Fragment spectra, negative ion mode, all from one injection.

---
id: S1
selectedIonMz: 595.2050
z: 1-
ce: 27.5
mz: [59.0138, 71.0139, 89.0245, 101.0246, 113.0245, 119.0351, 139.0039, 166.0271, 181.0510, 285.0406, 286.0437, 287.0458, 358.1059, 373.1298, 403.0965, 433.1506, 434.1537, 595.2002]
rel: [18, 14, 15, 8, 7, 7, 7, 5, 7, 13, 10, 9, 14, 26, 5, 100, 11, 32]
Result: C28H35O14-; most likely C28H36O14 as [M-H]-. No structure assigned.
Peaks: 595.2002 C28H35O14- precursor; 433.1506 C22H25O9-; 373.1298 C20H21O7-; 358.1059 C19H18O7-•; 285.0406 C15H9O6-; 181.0510 C9H9O4-; 119.0351 C4H7O4-; 113.0245 C5H5O3-; 101.0246 C4H5O3-; 89.0245 C3H5O3-; 71.0139 C3H3O2-; 59.0138 C2H3O2-
Chance of each structure for C28H36O14 [M-H]-: COc1cc(C2OC(OC3OC(CO)C(O)C(O)C3O)C3C(c4cc(OC)c(O)c(OC)c4)OCC23)cc(OC)c1O (in silico) (0.06); COc1cc(C(=O)C2COC(c3cc(OC)c(O)c(OC)c3)C2COC2OC(CO)C(O)C(O)C2O)cc(OC)c1O (0.05); something else (0.89)

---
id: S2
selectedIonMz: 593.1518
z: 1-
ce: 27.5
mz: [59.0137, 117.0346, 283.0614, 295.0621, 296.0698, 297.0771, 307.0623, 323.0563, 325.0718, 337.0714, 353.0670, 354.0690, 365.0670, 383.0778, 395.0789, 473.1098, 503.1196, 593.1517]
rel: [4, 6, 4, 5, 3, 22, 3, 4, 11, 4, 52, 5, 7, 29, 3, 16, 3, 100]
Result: C27H30O15, seen as [M-H]-. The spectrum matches Vicenin 2, O=c1cc(-c2ccc(O)cc2)oc2c(C3OC(CO)C(O)C(O)C3O)c(O)c(C3OC(CO)C(O)C(O)C3O)c(O)c12 (MSI level 2). Isomers are not excluded.
Peaks: 593.1517 C27H29O15- precursor; 503.1196 C24H23O12- (loss of C3H6O3); 473.1098 C23H21O11-; 395.0789 C21H15O8-; 383.0778 C20H15O8-; 365.0670 C20H13O7-; 353.0670 C19H13O7-; 325.0718 C18H13O6-; 323.0563 C18H11O6-; 307.0623 C18H11O5-; 297.0771 C17H13O5-; 295.0621 C17H11O5-; 283.0614 C16H11O5-; 117.0346 C8H5O-

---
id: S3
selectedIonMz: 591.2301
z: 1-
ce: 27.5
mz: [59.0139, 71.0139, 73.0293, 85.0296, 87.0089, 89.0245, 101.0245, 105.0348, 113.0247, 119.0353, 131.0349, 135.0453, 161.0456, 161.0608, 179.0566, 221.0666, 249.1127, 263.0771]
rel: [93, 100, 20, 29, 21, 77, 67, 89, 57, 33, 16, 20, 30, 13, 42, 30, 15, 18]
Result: The ion is C26H39O15-.
Peaks: 263.0771 C10H15O8-; 221.0666 C8H13O7-; 179.0566 C6H11O6-; 161.0608 C10H9O2-; 161.0456 C6H9O5-; 135.0453 C8H7O2-; 131.0349 C5H7O4-; 119.0353 C4H7O4-; 113.0247 C5H5O3-; 105.0348 C7H5O-; 101.0245 C4H5O3-; 89.0245 C3H5O3-; 87.0089 C3H3O3-; 85.0296 C4H5O2-; 73.0293 C3H5O2-; 71.0139 C3H3O2-; 59.0139 C2H3O2-

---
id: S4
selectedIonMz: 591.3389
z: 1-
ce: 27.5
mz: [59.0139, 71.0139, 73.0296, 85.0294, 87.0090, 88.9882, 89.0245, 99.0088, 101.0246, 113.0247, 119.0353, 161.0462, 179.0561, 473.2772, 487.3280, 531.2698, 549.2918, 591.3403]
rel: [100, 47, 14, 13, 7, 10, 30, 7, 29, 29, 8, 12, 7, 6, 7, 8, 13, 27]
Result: The ion is C29H51O12-.
Peaks: 591.3403 C29H51O12- precursor; 549.2918 C26H45O12- (loss of C3H6); 487.3280 C26H47O8-; 473.2772 C24H41O9-; 179.0561 C6H11O6-; 161.0462 C6H9O5-; 119.0353 C4H7O4-; 113.0247 C5H5O3-; 101.0246 C4H5O3-; 99.0088 C4H3O3-; 89.0245 C3H5O3-; 88.9882 C2HO4-; 87.0090 C3H3O3-; 85.0294 C4H5O2-; 73.0296 C3H5O2-; 71.0139 C3H3O2-; 59.0139 C2H3O2-

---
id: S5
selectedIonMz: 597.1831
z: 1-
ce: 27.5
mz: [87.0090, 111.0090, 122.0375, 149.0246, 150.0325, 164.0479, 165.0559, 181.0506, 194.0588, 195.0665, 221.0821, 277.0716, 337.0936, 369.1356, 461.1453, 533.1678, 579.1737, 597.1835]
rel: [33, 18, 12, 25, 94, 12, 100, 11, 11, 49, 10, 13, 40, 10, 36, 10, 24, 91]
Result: The ion is C27H33O15-.
Peaks: 597.1835 C27H33O15- precursor; 579.1737 C27H31O14- (loss of H2O); 533.1678 C26H29O12- (loss of CH2O2 + H2O); 461.1453 C23H25O10-; 369.1356 C21H21O6-; 337.0936 C16H17O8-; 277.0716 C14H13O6-; 221.0821 C12H13O4-; 195.0665 C10H11O4-; 194.0588 C10H10O4-•; 181.0506 C9H9O4-; 165.0559 C9H9O3-; 164.0479 C9H8O3-•; 150.0325 C8H6O3-•; 149.0246 C8H5O3-; 122.0375 C7H6O2-•; 111.0090 C5H3O3-; 87.0090 C3H3O3-

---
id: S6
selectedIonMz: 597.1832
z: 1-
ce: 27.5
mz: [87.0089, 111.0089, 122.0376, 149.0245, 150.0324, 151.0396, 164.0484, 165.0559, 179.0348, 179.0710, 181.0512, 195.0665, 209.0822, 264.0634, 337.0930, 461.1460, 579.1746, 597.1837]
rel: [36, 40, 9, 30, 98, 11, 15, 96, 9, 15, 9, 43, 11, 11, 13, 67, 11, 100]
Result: The ion is C27H33O15-.
Peaks: 597.1837 C27H33O15- precursor; 579.1746 C27H31O14- (loss of H2O); 461.1460 C23H25O10-; 337.0930 C16H17O8-; 209.0822 C11H13O4-; 195.0665 C10H11O4-; 181.0512 C9H9O4-; 179.0710 C10H11O3-; 179.0348 C9H7O4-; 165.0559 C9H9O3-; 164.0484 C9H8O3-•; 151.0396 C8H7O3-; 150.0324 C8H6O3-•; 149.0245 C8H5O3-; 111.0089 C5H3O3-; 87.0089 C3H3O3-

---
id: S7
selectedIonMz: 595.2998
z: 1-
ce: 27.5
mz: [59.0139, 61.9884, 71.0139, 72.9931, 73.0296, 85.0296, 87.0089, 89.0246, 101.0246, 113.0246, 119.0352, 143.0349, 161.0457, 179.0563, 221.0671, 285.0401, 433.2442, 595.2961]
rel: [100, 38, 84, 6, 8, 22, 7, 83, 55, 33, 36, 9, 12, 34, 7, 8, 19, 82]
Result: The ion is C27H47O14-.
Peaks: 595.2961 C27H47O14- precursor; 433.2442 C21H37O9-; 221.0671 C8H13O7-; 179.0563 C6H11O6-; 161.0457 C6H9O5-; 143.0349 C6H7O4-; 119.0352 C4H7O4-; 113.0246 C5H5O3-; 101.0246 C4H5O3-; 89.0246 C3H5O3-; 87.0089 C3H3O3-; 85.0296 C4H5O2-; 73.0296 C3H5O2-; 72.9931 C2HO3-; 71.0139 C3H3O2-; 59.0139 C2H3O2-

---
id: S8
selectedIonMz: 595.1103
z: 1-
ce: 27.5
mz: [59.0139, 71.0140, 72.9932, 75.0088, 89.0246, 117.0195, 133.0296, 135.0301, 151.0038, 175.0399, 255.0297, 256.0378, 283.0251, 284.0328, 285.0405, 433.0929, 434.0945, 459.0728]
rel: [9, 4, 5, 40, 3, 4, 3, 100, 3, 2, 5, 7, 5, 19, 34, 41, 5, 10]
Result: C29H23O14-; most likely C29H24O14 as [M-H]-. No structure assigned.
Peaks: 459.0728 C25H15O9-; 433.0929 C24H17O8-; 285.0405 C15H9O6-; 284.0328 C15H8O6-•; 135.0301 C4H7O5-; 117.0195 C4H5O4-; 75.0088 C2H3O3-; 72.9932 C2HO3-; 71.0140 C3H3O2-; 59.0139 C2H3O2-

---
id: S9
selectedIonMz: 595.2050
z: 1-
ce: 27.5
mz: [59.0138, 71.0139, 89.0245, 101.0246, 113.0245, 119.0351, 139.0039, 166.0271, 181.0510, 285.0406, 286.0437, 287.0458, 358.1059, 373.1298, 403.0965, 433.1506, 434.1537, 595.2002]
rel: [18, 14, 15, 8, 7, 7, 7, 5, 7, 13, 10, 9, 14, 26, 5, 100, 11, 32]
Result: C28H35O14-; most likely C28H36O14 as [M-H]-. No structure assigned.
Peaks: 595.2002 C28H35O14- precursor; 433.1506 C22H25O9-; 373.1298 C20H21O7-; 358.1059 C19H18O7-•; 285.0406 C15H9O6-; 181.0510 C9H9O4-; 119.0351 C4H7O4-; 113.0245 C5H5O3-; 101.0246 C4H5O3-; 89.0245 C3H5O3-; 71.0139 C3H3O2-; 59.0138 C2H3O2-
Chance of each structure for C28H36O14 [M-H]-: COc1cc(C2OC(OC3OC(CO)C(O)C(O)C3O)C3C(c4cc(OC)c(O)c(OC)c4)OCC23)cc(OC)c1O (in silico) (0.06); COc1cc(C(=O)C2COC(c3cc(OC)c(O)c(OC)c3)C2COC2OC(CO)C(O)C(O)C2O)cc(OC)c1O (0.05); something else (0.89)

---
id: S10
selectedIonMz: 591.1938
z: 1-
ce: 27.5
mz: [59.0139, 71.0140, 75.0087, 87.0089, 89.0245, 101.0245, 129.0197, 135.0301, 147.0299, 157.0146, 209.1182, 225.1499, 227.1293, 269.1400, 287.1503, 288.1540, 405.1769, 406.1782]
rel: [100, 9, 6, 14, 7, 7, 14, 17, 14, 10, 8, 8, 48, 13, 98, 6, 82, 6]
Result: Ion formula probably C25H35O16-.
Peaks: 405.1769 C18H29O10-; 287.1503 C14H23O6-; 269.1400 C14H21O5-; 227.1293 C12H19O4-; 225.1499 C13H21O3-; 209.1182 C12H17O3-; 157.0146 C6H5O5-; 147.0299 C5H7O5-; 135.0301 C4H7O5-; 129.0197 C5H5O4-; 101.0245 C4H5O3-; 89.0245 C3H5O3-; 87.0089 C3H3O3-; 75.0087 C2H3O3-; 71.0140 C3H3O2-; 59.0139 C2H3O2-

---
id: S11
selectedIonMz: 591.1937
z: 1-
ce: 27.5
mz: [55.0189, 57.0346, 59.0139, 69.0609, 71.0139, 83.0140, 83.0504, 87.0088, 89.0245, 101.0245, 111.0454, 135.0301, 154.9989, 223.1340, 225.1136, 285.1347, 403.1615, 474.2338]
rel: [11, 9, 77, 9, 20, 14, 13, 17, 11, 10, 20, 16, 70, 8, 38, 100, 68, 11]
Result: Ion formula probably C25H35O16-.
Peaks: 403.1615 C18H27O10-; 285.1347 C14H21O6-; 225.1136 C12H17O4-; 223.1340 C13H19O3-; 135.0301 C4H7O5-; 111.0454 C6H7O2-; 101.0245 C4H5O3-; 89.0245 C3H5O3-; 87.0088 C3H3O3-; 83.0504 C5H7O-; 83.0140 C4H3O2-; 71.0139 C3H3O2-; 59.0139 C2H3O2-; 57.0346 C3H5O-; 55.0189 C3H3O-

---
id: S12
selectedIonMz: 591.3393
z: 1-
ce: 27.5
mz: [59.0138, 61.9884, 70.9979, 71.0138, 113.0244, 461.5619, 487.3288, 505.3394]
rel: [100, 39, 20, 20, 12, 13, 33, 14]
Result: The ion is C29H51O12-.
Peaks: 505.3394 C26H49O9- (loss of C3H2O3); 487.3288 C26H47O8-; 113.0244 C5H5O3-; 71.0138 C3H3O2-; 59.0138 C2H3O2-

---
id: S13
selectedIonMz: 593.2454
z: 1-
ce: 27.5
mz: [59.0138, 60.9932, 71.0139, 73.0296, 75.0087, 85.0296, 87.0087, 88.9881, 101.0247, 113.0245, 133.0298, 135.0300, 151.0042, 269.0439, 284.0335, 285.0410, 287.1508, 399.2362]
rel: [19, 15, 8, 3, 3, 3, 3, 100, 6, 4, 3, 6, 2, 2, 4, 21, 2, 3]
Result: The ion is best explained as C26H41O15-.
Peaks: 285.0410 C15H9O6-; 135.0300 C4H7O5-; 113.0245 C5H5O3-; 101.0247 C4H5O3-; 88.9881 C2HO4-; 71.0139 C3H3O2-; 60.9932 CHO3-; 59.0138 C2H3O2-

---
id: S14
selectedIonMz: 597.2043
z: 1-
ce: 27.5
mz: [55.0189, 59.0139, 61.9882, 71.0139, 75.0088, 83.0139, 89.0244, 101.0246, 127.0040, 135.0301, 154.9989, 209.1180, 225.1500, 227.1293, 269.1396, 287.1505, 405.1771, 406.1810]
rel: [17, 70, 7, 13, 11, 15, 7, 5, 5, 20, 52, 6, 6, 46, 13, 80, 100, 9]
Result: The ion is C24H37O17-.
Peaks: 405.1771 C18H29O10-; 287.1505 C14H23O6-; 269.1396 C14H21O5-; 227.1293 C12H19O4-; 225.1500 C13H21O3-; 209.1180 C12H17O3-; 135.0301 C4H7O5-; 127.0040 C5H3O4-; 101.0246 C4H5O3-; 89.0244 C3H5O3-; 83.0139 C4H3O2-; 75.0088 C2H3O3-; 71.0139 C3H3O2-; 59.0139 C2H3O2-; 55.0189 C3H3O-

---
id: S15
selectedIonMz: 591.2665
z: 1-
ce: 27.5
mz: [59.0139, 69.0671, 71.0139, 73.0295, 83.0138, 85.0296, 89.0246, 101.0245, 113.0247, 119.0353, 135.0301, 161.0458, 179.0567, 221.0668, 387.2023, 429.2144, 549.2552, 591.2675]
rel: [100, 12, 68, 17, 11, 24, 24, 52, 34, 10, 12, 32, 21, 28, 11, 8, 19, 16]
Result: C27H43O14-; most likely C27H44O14 as [M-H]-. No structure assigned.
Peaks: 591.2675 C27H43O14- precursor; 549.2552 C25H41O13- (loss of C2H2O); 429.2144 C21H33O9-; 387.2023 C19H31O8-; 221.0668 C8H13O7-; 179.0567 C6H11O6-; 161.0458 C6H9O5-; 135.0301 C4H7O5-; 119.0353 C4H7O4-; 113.0247 C5H5O3-; 101.0245 C4H5O3-; 89.0246 C3H5O3-; 85.0296 C4H5O2-; 83.0138 C4H3O2-; 73.0295 C3H5O2-; 71.0139 C3H3O2-; 59.0139 C2H3O2-

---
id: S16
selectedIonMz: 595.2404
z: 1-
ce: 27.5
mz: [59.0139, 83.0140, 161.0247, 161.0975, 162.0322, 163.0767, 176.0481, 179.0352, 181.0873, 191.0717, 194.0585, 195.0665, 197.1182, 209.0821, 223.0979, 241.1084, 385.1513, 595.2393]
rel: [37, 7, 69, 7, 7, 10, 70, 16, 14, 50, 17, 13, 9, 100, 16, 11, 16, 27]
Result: C29H39O13-; most likely C29H40O13 as [M-H]-. No structure assigned.
Peaks: 595.2393 C29H39O13- precursor; 385.1513 C18H25O9-; 241.1084 C12H17O5-; 223.0979 C12H15O4-; 209.0821 C11H13O4-; 197.1182 C11H17O3-; 195.0665 C10H11O4-; 194.0585 C10H10O4-•; 191.0717 C11H11O3-; 181.0873 C10H13O3-; 179.0352 C9H7O4-; 176.0481 C10H8O3-•; 163.0767 C10H11O2-; 161.0975 C11H13O-; 161.0247 C9H5O3-; 83.0140 C4H3O2-; 59.0139 C2H3O2-

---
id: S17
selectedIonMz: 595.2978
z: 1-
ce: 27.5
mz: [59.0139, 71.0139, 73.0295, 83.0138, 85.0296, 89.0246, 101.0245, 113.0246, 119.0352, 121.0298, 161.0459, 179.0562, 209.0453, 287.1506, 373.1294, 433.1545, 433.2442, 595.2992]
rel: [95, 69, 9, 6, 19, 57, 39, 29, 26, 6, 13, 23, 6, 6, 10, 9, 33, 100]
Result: The ion is C27H47O14-.
Peaks: 595.2992 C27H47O14- precursor; 433.2442 C21H37O9-; 287.1506 C14H23O6-; 209.0453 C10H9O5-; 179.0562 C6H11O6-; 161.0459 C6H9O5-; 121.0298 C7H5O2-; 119.0352 C4H7O4-; 113.0246 C5H5O3-; 101.0245 C4H5O3-; 89.0246 C3H5O3-; 85.0296 C4H5O2-; 83.0138 C4H3O2-; 73.0295 C3H5O2-; 71.0139 C3H3O2-; 59.0139 C2H3O2-

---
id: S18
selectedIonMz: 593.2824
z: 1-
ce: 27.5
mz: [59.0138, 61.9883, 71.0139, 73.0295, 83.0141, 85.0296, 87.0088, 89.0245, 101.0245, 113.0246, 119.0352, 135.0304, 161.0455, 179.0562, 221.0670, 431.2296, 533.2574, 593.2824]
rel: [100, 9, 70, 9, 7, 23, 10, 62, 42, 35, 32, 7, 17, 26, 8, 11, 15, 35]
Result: The ion is C27H45O14-.
Peaks: 593.2824 C27H45O14- precursor; 431.2296 C21H35O9-; 221.0670 C8H13O7-; 179.0562 C6H11O6-; 161.0455 C6H9O5-; 135.0304 C4H7O5-; 119.0352 C4H7O4-; 113.0246 C5H5O3-; 101.0245 C4H5O3-; 89.0245 C3H5O3-; 87.0088 C3H3O3-; 85.0296 C4H5O2-; 83.0141 C4H3O2-; 73.0295 C3H5O2-; 71.0139 C3H3O2-; 59.0138 C2H3O2-

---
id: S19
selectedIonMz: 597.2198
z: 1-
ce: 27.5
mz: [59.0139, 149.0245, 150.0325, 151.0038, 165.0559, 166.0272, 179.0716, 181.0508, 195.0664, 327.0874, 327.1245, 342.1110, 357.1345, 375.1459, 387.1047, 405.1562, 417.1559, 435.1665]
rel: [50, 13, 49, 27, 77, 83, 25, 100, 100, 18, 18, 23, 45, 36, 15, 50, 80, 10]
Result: The ion is C28H37O14-.
Peaks: 435.1665 C22H27O9-; 417.1559 C22H25O8-; 405.1562 C21H25O8-; 375.1459 C20H23O7-; 357.1345 C20H21O6-; 342.1110 C19H18O6-•; 327.1245 C19H19O5-; 327.0874 C18H15O6-; 195.0664 C10H11O4-; 181.0508 C9H9O4-; 179.0716 C10H11O3-; 166.0272 C8H6O4-•; 165.0559 C9H9O3-; 150.0325 C8H6O3-•; 149.0245 C8H5O3-; 59.0139 C2H3O2-

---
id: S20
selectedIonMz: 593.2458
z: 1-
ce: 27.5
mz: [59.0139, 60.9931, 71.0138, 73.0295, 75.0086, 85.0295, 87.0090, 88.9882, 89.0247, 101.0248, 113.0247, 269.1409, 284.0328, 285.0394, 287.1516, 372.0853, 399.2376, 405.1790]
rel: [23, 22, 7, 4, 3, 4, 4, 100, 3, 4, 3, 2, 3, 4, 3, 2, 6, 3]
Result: Formula only (level 4): C33H36F2N2O6, [M-H]-.
Peaks: 88.9882 C2HO4-; 85.0295 C4H5O2-; 71.0138 C3H3O2-; 60.9931 CHO3-; 59.0139 C2H3O2-

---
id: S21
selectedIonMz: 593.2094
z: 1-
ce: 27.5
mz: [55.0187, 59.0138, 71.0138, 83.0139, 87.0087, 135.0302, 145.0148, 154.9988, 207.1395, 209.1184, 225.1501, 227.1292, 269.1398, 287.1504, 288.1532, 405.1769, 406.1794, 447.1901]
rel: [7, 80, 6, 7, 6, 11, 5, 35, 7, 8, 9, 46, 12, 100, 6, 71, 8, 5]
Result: Ion formula probably C25H37O16-.
Peaks: 405.1769 C18H29O10-; 287.1504 C14H23O6-; 269.1398 C14H21O5-; 227.1292 C12H19O4-; 225.1501 C13H21O3-; 209.1184 C12H17O3-; 207.1395 C13H19O2-; 145.0148 C5H5O5-; 135.0302 C4H7O5-; 87.0087 C3H3O3-; 83.0139 C4H3O2-; 71.0138 C3H3O2-; 59.0138 C2H3O2-; 55.0187 C3H3O-

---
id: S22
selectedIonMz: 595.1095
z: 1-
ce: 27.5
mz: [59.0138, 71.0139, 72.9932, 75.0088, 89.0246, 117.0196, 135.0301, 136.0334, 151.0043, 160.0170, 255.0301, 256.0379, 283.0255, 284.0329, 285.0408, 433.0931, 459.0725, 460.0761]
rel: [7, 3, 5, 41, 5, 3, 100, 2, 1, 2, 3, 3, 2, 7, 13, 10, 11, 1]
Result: C29H23O14-; most likely C29H24O14 as [M-H]-. No structure assigned.
Peaks: 459.0725 C25H15O9-; 433.0931 C24H17O8-; 285.0408 C15H9O6-; 135.0301 C4H7O5-; 89.0246 C3H5O3-; 75.0088 C2H3O3-; 72.9932 C2HO3-; 59.0138 C2H3O2-

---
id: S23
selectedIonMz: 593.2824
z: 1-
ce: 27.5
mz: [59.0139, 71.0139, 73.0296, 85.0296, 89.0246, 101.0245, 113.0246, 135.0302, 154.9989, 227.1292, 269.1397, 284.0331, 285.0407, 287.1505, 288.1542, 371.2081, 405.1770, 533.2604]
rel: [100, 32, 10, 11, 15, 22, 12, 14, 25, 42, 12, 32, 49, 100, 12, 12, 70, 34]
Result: The ion is C27H45O14-.
Peaks: 533.2604 C25H41O12- (loss of C2H4O2); 405.1770 C18H29O10-; 371.2081 C19H31O7-; 287.1505 C14H23O6-; 285.0407 C15H9O6-; 284.0331 C15H8O6-•; 269.1397 C14H21O5-; 227.1292 C12H19O4-; 135.0302 C4H7O5-; 113.0246 C5H5O3-; 101.0245 C4H5O3-; 89.0246 C3H5O3-; 85.0296 C4H5O2-; 73.0296 C3H5O2-; 71.0139 C3H3O2-; 59.0139 C2H3O2-

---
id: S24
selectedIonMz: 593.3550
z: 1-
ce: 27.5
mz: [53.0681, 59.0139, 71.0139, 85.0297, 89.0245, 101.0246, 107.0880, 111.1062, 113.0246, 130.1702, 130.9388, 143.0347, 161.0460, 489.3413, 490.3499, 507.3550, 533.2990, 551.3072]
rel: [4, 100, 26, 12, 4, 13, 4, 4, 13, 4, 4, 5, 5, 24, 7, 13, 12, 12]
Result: C29H53O12-; most likely C29H54O12 as [M-H]-. No structure assigned.
Peaks: 551.3072 C26H47O12- (loss of C3H6); 533.2990 C26H45O11- (loss of C3H8O); 507.3550 C26H51O9- (loss of C3H2O3); 161.0460 C6H9O5-; 143.0347 C6H7O4-; 113.0246 C5H5O3-; 101.0246 C4H5O3-; 89.0245 C3H5O3-; 85.0297 C4H5O2-; 71.0139 C3H3O2-; 59.0139 C2H3O2-

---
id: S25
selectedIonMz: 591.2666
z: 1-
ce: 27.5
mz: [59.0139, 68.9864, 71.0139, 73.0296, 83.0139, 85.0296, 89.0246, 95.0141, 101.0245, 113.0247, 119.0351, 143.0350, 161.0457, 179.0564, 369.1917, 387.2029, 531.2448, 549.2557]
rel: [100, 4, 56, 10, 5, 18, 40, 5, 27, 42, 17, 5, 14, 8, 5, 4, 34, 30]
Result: The ion is C27H43O14-.
Peaks: 549.2557 C25H41O13- (loss of C2H2O); 531.2448 C25H39O12- (loss of C2H4O2); 387.2029 C19H31O8-; 369.1917 C19H29O7-; 179.0564 C6H11O6-; 161.0457 C6H9O5-; 143.0350 C6H7O4-; 119.0351 C4H7O4-; 113.0247 C5H5O3-; 101.0245 C4H5O3-; 95.0141 C5H3O2-; 89.0246 C3H5O3-; 85.0296 C4H5O2-; 83.0139 C4H3O2-; 73.0296 C3H5O2-; 71.0139 C3H3O2-; 59.0139 C2H3O2-

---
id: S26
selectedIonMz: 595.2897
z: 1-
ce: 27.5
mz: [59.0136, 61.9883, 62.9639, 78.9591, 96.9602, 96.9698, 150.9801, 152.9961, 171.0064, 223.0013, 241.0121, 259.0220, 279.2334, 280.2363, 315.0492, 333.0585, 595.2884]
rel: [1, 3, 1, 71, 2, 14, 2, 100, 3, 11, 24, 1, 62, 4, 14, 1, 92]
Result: Fragments are those of a lysophosphatidylinositol. Mass fits LPI 18:2, C27H49O12P, as [M-H]-. The chain is known only by its carbons and double bonds.
Peaks: 595.2884 C27H48O12P- precursor; 315.0492 C9H16O10P-; 279.2334 C18H31O2-; 241.0121 C6H10O8P-; 223.0013 C6H8O7P-; 152.9961 C3H6O5P-; 96.9698 H2O4P-; 78.9591 O3P-

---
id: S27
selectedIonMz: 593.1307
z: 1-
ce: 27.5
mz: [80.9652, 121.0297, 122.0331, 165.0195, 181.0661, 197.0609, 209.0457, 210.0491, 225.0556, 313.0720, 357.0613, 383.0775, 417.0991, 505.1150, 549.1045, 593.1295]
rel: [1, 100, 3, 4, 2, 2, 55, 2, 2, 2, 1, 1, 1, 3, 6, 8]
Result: C30H25O13-; most likely C30H26O13 as [M-H]-. No structure assigned.
Peaks: 593.1295 C30H25O13- precursor; 549.1045 C28H21O12- (loss of C2H4O); 209.0457 C10H9O5-; 165.0195 C8H5O4-; 121.0297 C7H5O2-
Chance of each structure for C30H26O13 [M-H]-: O=C(O)c1ccc(C(=O)OCCOC(=O)c2ccc(C(=O)OCCOC(=O)c3ccc(C(=O)OCCO)cc3)cc2)cc1 (0.29); something else (0.71)

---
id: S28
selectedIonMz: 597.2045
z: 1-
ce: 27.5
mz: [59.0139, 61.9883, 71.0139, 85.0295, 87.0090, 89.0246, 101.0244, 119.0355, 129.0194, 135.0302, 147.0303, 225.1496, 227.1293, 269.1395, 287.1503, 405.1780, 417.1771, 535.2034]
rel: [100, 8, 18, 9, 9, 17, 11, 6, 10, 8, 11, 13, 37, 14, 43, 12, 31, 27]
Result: The ion is C24H37O17-.
Peaks: 535.2034 C23H35O14- (loss of CH2O3); 417.1771 C19H29O10-; 405.1780 C18H29O10-; 287.1503 C14H23O6-; 269.1395 C14H21O5-; 227.1293 C12H19O4-; 225.1496 C13H21O3-; 147.0303 C5H7O5-; 135.0302 C4H7O5-; 129.0194 C5H5O4-; 119.0355 C4H7O4-; 101.0244 C4H5O3-; 89.0246 C3H5O3-; 87.0090 C3H3O3-; 85.0295 C4H5O2-; 71.0139 C3H3O2-; 59.0139 C2H3O2-

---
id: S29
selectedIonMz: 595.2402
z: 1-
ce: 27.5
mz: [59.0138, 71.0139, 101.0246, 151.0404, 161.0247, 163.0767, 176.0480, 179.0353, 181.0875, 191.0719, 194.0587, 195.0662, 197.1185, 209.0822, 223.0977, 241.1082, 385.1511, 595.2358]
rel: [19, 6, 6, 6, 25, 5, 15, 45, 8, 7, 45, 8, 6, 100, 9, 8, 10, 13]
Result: The ion is C29H39O13-.
Peaks: 595.2358 C29H39O13- precursor; 385.1511 C18H25O9-; 241.1082 C12H17O5-; 223.0977 C12H15O4-; 209.0822 C11H13O4-; 197.1185 C11H17O3-; 195.0662 C10H11O4-; 194.0587 C10H10O4-•; 191.0719 C11H11O3-; 181.0875 C10H13O3-; 179.0353 C9H7O4-; 176.0480 C10H8O3-•; 163.0767 C10H11O2-; 161.0247 C9H5O3-; 151.0404 C8H7O3-; 101.0246 C4H5O3-; 71.0139 C3H3O2-; 59.0138 C2H3O2-

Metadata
Source given for the study: Platycodon grandiflorus
MS platform: Q Exactive
Title: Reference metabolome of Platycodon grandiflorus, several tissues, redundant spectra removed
